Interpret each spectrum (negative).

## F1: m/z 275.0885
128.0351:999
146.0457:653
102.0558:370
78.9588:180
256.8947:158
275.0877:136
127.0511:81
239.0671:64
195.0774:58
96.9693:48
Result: Ion formula C10H15N2O7-; adduct and structure open. Likely class: Carboxylic acids and derivatives. RT 9.3 min. Collision energy 35.
Annotated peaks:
  275.0877 = precursor
  239.0671 = C10H11N2O5- loss of 2 H2O
  195.0774 = C9H11N2O3- loss of CH4O4
  146.0457 = C5H8NO4-
  128.0351 = C5H6NO3-
  127.0511 = C5H7N2O2-
  102.0558 = C4H8NO2-

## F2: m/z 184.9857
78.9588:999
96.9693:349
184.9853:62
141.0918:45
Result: Ion formula C3H6O7P-; adduct and structure open. May be an in-source fragment. RT 9.2 min. Collision energy 35.
Annotated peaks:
  184.9853 = precursor
  96.9693 = H2O4P- loss of C3H4O3
  78.9588 = O3P-

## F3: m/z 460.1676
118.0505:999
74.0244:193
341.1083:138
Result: Ion formula probably C16H30NO14-. RT 7.9 min. Collision energy 35.
Annotated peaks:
  341.1083 = C12H21O11-
  118.0505 = C4H8NO3-
  74.0244 = C2H4NO2-

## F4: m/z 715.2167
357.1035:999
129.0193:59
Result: Ion formula C24H43O24-; adduct and structure open. RT 9.1 min. Collision energy 35.
Annotated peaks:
  357.1035 = C12H21O12-
  129.0193 = C5H5O4-

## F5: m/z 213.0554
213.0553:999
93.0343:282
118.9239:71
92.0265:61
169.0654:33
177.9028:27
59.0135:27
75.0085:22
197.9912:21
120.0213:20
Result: Ion C13H9O3-, likely [M-H]- of C13H10O3; structure open. RT 1.4 min. Collision energy 35.
Candidates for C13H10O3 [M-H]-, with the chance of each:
  4,4'-Dihydroxybenzophenone, O=C(c1ccc(O)cc1)c1ccc(O)cc1 0.08
  Diphenyl carbonate, O=C(Oc1ccccc1)Oc1ccccc1 0.05
  not listed 0.87
Annotated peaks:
  213.0553 = precursor
  169.0654 = C12H9O- loss of CO2
  93.0343 = C6H5O-
  92.0265 = C6H4O-•
  75.0085 = C2H3O3-
  59.0135 = C2H3O2-

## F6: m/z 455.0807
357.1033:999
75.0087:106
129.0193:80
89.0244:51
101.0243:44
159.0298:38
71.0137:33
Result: Ion formula probably C12H24O16P-. RT 9.0 min. Collision energy 35.
Annotated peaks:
  357.1033 = C12H21O12- loss of H3PO4
  129.0193 = C5H5O4-
  101.0243 = C4H5O3-
  89.0244 = C3H5O3-
  75.0087 = C2H3O3-

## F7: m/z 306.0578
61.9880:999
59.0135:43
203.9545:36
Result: The ion is best explained as C9H12N3O9-. RT 4.1 min. Collision energy 35.
Annotated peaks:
  59.0135 = C2H3O2-

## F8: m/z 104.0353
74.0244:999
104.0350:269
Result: Ion C3H6NO3-, likely [M-H]- of C3H7NO3; structure open. RT 8.4 min. Collision energy 35.
Candidates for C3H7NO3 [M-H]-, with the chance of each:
  SERINE, NC(CO)C(=O)O 0.41
  not listed 0.59
Annotated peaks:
  104.0350 = precursor
  74.0244 = C2H4NO2- loss of CH2O

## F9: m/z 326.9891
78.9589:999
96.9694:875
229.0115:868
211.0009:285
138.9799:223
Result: Ion formula C5H13O12P2-; adduct and structure open. RT 8.8 min. Collision energy 35.
Annotated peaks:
  229.0115 = C5H10O8P- loss of H3PO4
  138.9799 = C2H4O5P-
  96.9694 = H2O4P-
  78.9589 = O3P-

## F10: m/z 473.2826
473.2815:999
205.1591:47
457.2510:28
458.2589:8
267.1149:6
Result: Ion C28H42O4P-, likely [M-H]- of C28H43O4P; structure open. RT 0.8 min. Collision energy 35.
Candidates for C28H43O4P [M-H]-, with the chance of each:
  bis(2,4-ditert-butylphenyl) hydrogen phosphate, CC(C)(C)c1ccc(OP(=O)(O)Oc2ccc(C(C)(C)C)cc2C(C)(C)C)c(C(C)(C)C)c1 0.44
  bis(3,5-ditert-butyl-4-hydroxyphenyl)phosphinic acid, CC(C)(C)c1cc(P(=O)(O)c2cc(C(C)(C)C)c(O)c(C(C)(C)C)c2)cc(C(C)(C)C)c1O 0.11
  bis(3,5-ditert-butylphenyl) hydrogen phosphate, CC(C)(C)c1cc(OP(=O)(O)Oc2cc(C(C)(C)C)cc(C(C)(C)C)c2)cc(C(C)(C)C)c1 0.04
  not listed 0.41
Annotated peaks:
  473.2815 = precursor
  458.2589 = C27H39O4P-•
  457.2510 = C27H38O4P- loss of CH4
  267.1149 = C14H20O3P-
  205.1591 = C14H21O-

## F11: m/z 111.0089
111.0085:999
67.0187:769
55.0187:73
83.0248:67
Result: Ion formula C5H3O3-; adduct and structure open. May be an in-source fragment. RT 9.1 min. Collision energy 35.
Annotated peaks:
  111.0085 = precursor
  67.0187 = C4H3O- loss of CO2
  55.0187 = C3H3O- loss of C2O2

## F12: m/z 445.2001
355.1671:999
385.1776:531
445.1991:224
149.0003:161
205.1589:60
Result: Precursor ion composition C21H34O8P-; no structure assigned. RT 1.0 min. Collision energy 35.
Annotated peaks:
  445.1991 = precursor
  385.1776 = C19H30O6P- loss of C2H4O2
  355.1671 = C18H28O5P- loss of C3H6O3
  205.1589 = C14H21O-
  149.0003 = C4H6O4P-

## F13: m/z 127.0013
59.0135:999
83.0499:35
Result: Unassigned. RT 7.2 min. Collision energy 35.

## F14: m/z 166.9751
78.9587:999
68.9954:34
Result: Ion C3H4O6P-, likely [M-H]- of C3H5O6P; structure open. RT 9.0 min. Collision energy 35.
Candidates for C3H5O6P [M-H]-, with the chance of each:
  Phosphoenolpyruvate, C=C(OP(=O)(O)O)C(=O)O 0.14
  phosphono 2-hydroxyprop-2-enoate, C=C(O)C(=O)OP(=O)(O)O 0.05
  Phosphonopyruvate, O=C(O)C(=O)CP(=O)(O)O 0.05
  not listed 0.76
Annotated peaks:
  78.9587 = O3P- loss of C3H4O3

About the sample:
Source: Homo sapiens
MS platform: Thermo Orbitrap Fusion Lumos Tribrid
Run details: method: HILIC negative mode; material: pre-infusion CD19 CAR-T cells; clinical group: leukemia; sample source: CAR-T cells; outcome: Long term responders
Project: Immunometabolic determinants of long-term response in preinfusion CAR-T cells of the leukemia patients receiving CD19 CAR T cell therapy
